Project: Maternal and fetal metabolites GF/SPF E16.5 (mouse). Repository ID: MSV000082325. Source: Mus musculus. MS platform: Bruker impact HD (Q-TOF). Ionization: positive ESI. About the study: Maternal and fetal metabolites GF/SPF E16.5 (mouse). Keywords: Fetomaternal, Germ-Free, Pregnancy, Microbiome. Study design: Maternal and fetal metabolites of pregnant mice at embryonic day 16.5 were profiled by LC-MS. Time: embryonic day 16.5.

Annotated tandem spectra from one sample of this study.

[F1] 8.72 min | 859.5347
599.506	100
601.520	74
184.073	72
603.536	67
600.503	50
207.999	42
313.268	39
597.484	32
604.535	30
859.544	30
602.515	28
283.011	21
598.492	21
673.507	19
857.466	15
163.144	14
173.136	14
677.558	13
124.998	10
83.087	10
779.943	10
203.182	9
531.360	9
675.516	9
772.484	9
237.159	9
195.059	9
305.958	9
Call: Not annotated.

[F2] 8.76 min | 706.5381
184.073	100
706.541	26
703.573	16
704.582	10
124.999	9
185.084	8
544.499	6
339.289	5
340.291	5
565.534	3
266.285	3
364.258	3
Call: PC 30:0, C38H76NO8P, [M+H]+; phosphatidylcholine by its class-specific fragments. Only the total of carbons and double bonds is known.
Peak assignments: 124.999: C2H6O4P+; 184.073: C5H15NO4P+; 339.289: C21H39O3+; 706.541: C38H77NO8P+ precursor

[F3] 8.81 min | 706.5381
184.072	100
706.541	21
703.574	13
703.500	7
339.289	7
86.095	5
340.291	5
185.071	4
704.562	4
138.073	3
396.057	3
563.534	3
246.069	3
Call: Fragments are those of a phosphatidylcholine. Mass fits PC 30:0, C38H76NO8P, as [M+H]+. Sum composition; the individual chains are not resolved.
Peak assignments: 184.072: C5H15NO4P+; 339.289: C21H39O3+; 706.541: C38H77NO8P+ precursor
